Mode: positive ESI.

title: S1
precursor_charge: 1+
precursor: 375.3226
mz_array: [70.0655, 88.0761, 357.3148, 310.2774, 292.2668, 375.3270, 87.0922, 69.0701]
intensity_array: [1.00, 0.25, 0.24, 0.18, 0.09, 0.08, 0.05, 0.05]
ann: ["C4H8N+", "C4H10NO+", null, null, null, null, "C4H11N2+", "C5H9+"]
Ion C20H43N2O4+, likely [M+H]+ of C20H42N2O4; structure open. Retention 6.3 min.

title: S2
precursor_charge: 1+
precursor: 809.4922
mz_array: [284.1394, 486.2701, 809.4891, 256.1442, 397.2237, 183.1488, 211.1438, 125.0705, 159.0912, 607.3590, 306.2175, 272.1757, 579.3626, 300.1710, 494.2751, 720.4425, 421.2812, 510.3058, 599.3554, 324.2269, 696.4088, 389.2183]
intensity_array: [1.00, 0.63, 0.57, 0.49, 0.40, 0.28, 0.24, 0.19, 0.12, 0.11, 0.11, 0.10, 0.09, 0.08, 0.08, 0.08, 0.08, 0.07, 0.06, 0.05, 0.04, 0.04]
Unknown. Retention 6.4 min.

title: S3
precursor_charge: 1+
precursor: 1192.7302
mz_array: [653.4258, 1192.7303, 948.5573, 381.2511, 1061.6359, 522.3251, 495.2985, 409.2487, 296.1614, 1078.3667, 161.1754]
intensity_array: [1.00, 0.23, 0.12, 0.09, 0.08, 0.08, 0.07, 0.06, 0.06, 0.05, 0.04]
No annotation. Retention 6.4 min.

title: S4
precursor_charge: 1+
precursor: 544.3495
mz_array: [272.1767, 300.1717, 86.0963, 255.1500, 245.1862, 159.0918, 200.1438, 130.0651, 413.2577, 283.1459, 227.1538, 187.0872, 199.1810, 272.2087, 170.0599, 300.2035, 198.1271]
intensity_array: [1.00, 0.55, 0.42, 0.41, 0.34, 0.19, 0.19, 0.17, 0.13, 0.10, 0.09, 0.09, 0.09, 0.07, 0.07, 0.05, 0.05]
ann: ["C16H22N3O+", null, "C5H12N+", "C16H19N2O+", "C12H25N2O3+", "C10H11N2+", "C14H18N+", "C9H8N+", "C28H33N2O+", null, "C15H19N2+", "C11H11N2O+", "C11H23N2O+", "C12H26N5O2+", "C11H8NO+", "C13H26N5O3+", "C14H16N+"]
Ion C29H46N5O5+, likely [M+H]+ of C29H45N5O5; structure open. Retention 6.4 min.

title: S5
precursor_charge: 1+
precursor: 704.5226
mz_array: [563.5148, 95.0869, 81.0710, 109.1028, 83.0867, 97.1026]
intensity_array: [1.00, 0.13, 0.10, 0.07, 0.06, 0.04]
ann: ["C33H72O4P+", null, null, null, null, null]
The ion is C38H75NO8P+. Retention 6.4 min.

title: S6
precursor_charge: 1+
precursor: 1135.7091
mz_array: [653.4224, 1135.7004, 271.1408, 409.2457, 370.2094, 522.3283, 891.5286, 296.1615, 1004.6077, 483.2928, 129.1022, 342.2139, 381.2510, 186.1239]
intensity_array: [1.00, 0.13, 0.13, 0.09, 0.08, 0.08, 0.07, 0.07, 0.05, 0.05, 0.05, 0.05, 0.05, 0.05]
Unassigned. Retention 6.4 min.

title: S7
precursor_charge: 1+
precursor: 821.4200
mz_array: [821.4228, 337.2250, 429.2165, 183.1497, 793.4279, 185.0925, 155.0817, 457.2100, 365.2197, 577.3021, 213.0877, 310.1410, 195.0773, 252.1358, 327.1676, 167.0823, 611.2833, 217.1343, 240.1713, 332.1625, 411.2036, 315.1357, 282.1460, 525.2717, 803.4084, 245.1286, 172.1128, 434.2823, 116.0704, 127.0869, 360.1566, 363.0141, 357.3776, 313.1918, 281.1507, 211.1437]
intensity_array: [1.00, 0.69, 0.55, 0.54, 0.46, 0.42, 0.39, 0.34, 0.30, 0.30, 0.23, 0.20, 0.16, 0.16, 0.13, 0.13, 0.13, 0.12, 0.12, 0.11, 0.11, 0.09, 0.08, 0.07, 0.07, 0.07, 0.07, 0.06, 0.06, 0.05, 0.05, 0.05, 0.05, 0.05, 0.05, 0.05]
ann: ["C41H57N8O10+ (precursor)", null, null, "C10H19N2O+", "C40H57N8O9+ (CO lost)", "C8H13N2O3+", "C7H11N2O2+", null, null, null, null, null, "C9H11N2O3+", "C14H20O4+•", null, "C8H11N2O2+", null, "C13H17N2O+", "C12H22N3O2+", "C18H18N7+", null, "C18H15N6+", null, null, "C41H55N8O9+ (H2O lost)", "C14H17N2O2+", "C12H14N+", null, "C5H10NO2+", "C6H11N2O+", null, null, null, "C19H25N2O2+", null, "C11H19N2O2+"]
Ion C41H57N8O10+, likely [M+H]+ of C41H56N8O10; structure open. Retention 6.5 min.

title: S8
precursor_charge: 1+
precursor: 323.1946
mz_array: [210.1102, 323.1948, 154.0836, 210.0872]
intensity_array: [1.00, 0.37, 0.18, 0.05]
ann: ["C9H17NNaO3+", "C15H28N2NaO4+ (precursor)", "C6H13NNaO2+", null]
The ion is C15H28N2NaO4+. Retention 6.5 min.

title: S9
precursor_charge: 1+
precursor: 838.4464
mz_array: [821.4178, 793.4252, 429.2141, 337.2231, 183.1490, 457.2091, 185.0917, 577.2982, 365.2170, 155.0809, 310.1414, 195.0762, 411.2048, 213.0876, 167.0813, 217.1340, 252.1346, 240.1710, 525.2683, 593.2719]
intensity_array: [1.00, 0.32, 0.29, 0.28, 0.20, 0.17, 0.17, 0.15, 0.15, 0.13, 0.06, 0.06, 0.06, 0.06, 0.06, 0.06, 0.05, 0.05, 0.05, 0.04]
ann: ["C41H57N8O10+ (NH3 lost)", "C40H57N8O9+ (CH3NO lost)", null, null, "C10H19N2O+", null, "C8H13N2O3+", null, null, "C7H11N2O2+", "C15H16N7O+", "C9H11N2O3+", "C23H23N8+", null, "C8H11N2O2+", "C13H17N2O+", "C12H18N3O3+", "C12H22N3O2+", null, null]
Ion C41H60N9O10+, likely [M+NH4]+ of C41H56N8O10; structure open. Retention 6.5 min.

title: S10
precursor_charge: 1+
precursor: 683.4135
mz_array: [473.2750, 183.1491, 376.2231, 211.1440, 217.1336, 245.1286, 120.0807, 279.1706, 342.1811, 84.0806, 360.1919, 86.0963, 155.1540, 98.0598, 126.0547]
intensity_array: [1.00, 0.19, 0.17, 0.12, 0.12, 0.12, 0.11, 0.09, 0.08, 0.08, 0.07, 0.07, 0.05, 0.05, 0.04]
ann: ["C25H37N4O5+", "C10H19N2O+", "C20H30N3O4+", "C11H19N2O2+", "C13H17N2O+", "C14H17N2O2+", "C8H10N+", "C15H23N2O3+", "C19H24N3O3+", "C5H10N+", "C19H26N3O4+", "C5H12N+", "C9H19N2+", "C5H8NO+", "C6H8NO2+"]
Ion C36H55N6O7+, likely [M+H]+ of C36H54N6O7; structure open. Retention 6.5 min.

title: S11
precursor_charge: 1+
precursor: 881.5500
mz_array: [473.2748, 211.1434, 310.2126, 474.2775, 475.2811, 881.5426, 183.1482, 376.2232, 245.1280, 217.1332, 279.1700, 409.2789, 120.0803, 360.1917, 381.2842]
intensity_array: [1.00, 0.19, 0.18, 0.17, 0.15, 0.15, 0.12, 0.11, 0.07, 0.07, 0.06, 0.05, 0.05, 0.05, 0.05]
No annotation. Retention 6.5 min.

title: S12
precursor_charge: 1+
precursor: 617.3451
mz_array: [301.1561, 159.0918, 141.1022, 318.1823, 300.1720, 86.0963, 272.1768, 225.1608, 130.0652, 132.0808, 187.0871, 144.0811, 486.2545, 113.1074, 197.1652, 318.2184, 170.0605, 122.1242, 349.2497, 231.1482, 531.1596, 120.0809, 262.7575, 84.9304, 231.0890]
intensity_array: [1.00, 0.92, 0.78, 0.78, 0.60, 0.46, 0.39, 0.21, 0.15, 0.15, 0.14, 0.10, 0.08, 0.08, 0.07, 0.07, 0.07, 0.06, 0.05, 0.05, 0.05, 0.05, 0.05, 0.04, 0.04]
ann: ["C17H21N2O3+", "C10H11N2+", "C7H13N2O+", null, null, "C5H12N+", null, null, "C9H8N+", "C9H10N+", "C11H11N2O+", "C10H10N+", "C33H32N3O+", "C6H13N2+", "C11H21N2O+", "C18H28N3O2+", "C11H8NO+", null, "C20H33N2O3+", null, null, "C8H10N+", null, null, null]
Ion C34H45N6O5+, likely [M+H]+ of C34H44N6O5; structure open. Retention 6.6 min.

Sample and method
Source: Burkholderia
Instrument: Orbitrap ID-X
Preparation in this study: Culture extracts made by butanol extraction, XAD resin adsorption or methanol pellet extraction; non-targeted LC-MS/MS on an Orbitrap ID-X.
Method: Orbitrap ID-X LC-MS/MS
Extract: butanol
Medium: M20
Title: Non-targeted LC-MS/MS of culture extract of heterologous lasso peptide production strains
